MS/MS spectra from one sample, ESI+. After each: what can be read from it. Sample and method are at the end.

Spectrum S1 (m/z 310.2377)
Masse 93.0701, Int. 50 C7H9+ | Masse 107.0854, Int. 32 | Masse 108.0807, Int. 40 | Masse 110.0600, Int. 45 C6H8NO+ | Masse 120.0810, Int. 104 C8H10N+ (C10H22O3 lost) | Masse 122.0608, Int. 36 | Masse 123.0676, Int. 34 | Masse 124.0755, Int. 96 C7H10NO+ (C11H22O2 lost) | Masse 132.0811, Int. 41 C9H10N+ (C9H22O3 lost) | Masse 136.0758, Int. 66 C8H10NO+ (C10H22O2 lost) | Masse 137.0829, Int. 55 | Masse 138.0911, Int. 220 C8H12NO+ (C10H20O2 lost) | Masse 150.0914, Int. 57 C9H12NO+ (C9H20O2 lost) | Masse 151.0986, Int. 85 | Masse 194.1902, Int. 52 C13H24N+ (C5H8O3 lost) | Masse 204.1745, Int. 240 C14H22N+ (C4H10O3 lost) | Masse 205.1781, Int. 33 | Masse 208.1330, Int. 31 | Masse 222.1854, Int. 48 C14H24NO+ (C4H8O2 lost) | Masse 236.2007, Int. 999 C15H26NO+ (C3H6O2 lost) | Masse 237.2044, Int. 143 | Masse 260.2008, Int. 68 C17H26NO+ (CH6O2 lost) | Masse 278.2119, Int. 33 | Masse 292.2270, Int. 437 C18H30NO2+ (H2O lost) | Masse 293.2303, Int. 71 | Masse 310.2372, Int. 981 C18H32NO3+ (precursor)
Result: Ion formula C18H32NO3+; adduct and structure open. (p = 0.99). Retention time: 9.7 min.

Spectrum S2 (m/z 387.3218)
Masse 70.0651, Int. 443 C4H8N+ | Masse 83.0856, Int. 35 C6H11+ | Masse 97.0762, Int. 35 | Masse 97.1013, Int. 32 C7H13+ | Masse 113.0704, Int. 42 C5H9N2O+ | Masse 115.0867, Int. 999 C5H11N2O+ | Masse 116.0706, Int. 325 C5H10NO2+ | Masse 116.0890, Int. 64 | Masse 117.0732, Int. 32 | Masse 133.0973, Int. 53 C5H13N2O2+ | Masse 141.0658, Int. 30 | Masse 351.2993, Int. 121 C21H39N2O2+ (2 H2O lost) | Masse 369.3112, Int. 331 C21H41N2O3+ (H2O lost) | Masse 370.3127, Int. 74 | Masse 387.3210, Int. 692 C21H43N2O4+ (precursor)
Result: C21H42N2O4, [M+H]+: 3-hydroxyhexadecanoyl ornithine or an isomer (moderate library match). C(CCCN)(NC(=O)CC(O)CCCCCCCCCCCCC)C(=O)O Ambiguous: (3-hydroxypentadecanoyl)lysine fits too. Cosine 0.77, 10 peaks. Retention time: 9.8 min.

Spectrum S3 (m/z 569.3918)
Masse 70.0654, Int. 314 C4H8N+ | Masse 84.0808, Int. 487 C5H10N+ | Masse 125.0709, Int. 72 C6H9N2O+ | Masse 147.1124, Int. 82 C6H15N2O2+ | Masse 168.0643, Int. 46 | Masse 185.0919, Int. 173 C8H13N2O3+ | Masse 196.0623, Int. 48 | Masse 244.1654, Int. 78 C11H22N3O3+ | Masse 282.1451, Int. 81 C13H20N3O4+ | Masse 286.1788, Int. 79 C16H22N4O+• | Masse 294.2781, Int. 73 | Masse 357.3112, Int. 148 C20H41N2O3+ | Masse 454.3625, Int. 119 C25H48N3O4+ (C4H5NO3 lost) | Masse 569.3892, Int. 999 C29H53N4O7+ (precursor)
Result: Ion C29H53N4O7+, likely [M+H]+ of C29H52N4O7; structure open. Likely class: Polypeptides. (p = 0.99). Retention time: 9.8 min.

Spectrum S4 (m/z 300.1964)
Masse 189.0791, Int. 483 C11H11NO2+• | Masse 190.0807, Int. 54 | Masse 200.0710, Int. 79 C12H10NO2+ (C7H16 lost) | Masse 202.0873, Int. 85 | Masse 300.1957, Int. 999 C19H26NO2+ (precursor)
Result: Ion C19H26NO2+, likely [M+H]+ of C19H25NO2; structure open. Likely class: Quinolines and derivatives. (p = 0.95). Retention time: 9.8 min.
Possible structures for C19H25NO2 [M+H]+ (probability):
- 0.43 1-hydroxy-3-methyl-2-[(E)-non-2-enyl]quinolin-4-one, CCCCCCC=CCc1c(C)c(=O)c2ccccc2n1O
- 0.08 CCCCCCC=CCc1[nH]c2cccc(O)c2c(=O)c1C (in silico)
- 0.49 other

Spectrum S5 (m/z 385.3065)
Masse 70.0654, Int. 537 C4H8N+ | Masse 72.0814, Int. 61 C4H10N+ | Masse 83.0853, Int. 44 C6H11+ | Masse 115.0868, Int. 999 C5H11N2O+ | Masse 116.0705, Int. 650 C5H10NO2+ | Masse 133.0972, Int. 265 C5H13N2O2+ | Masse 167.1429, Int. 97 C11H19O+ | Masse 253.2159, Int. 382 C16H29O2+ (C5H12N2O2 lost) | Masse 320.2220, Int. 60 | Masse 367.2933, Int. 61 | Masse 385.3054, Int. 733 C21H41N2O4+ (precursor)
Result: Ion C21H41N2O4+, likely [M+H]+ of C21H40N2O4; structure open. Likely class: Carboxylic acids and derivatives. (p = 0.86). Retention time: 10.0 min.

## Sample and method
Species: Burkholderia
Instrument: impact
Extract: solid-phase extraction
Medium: LB
Strain: Burkholderia multivorans CF-1
Time: 48 h
Title: Burkholderia trimethoprim LB
Accession: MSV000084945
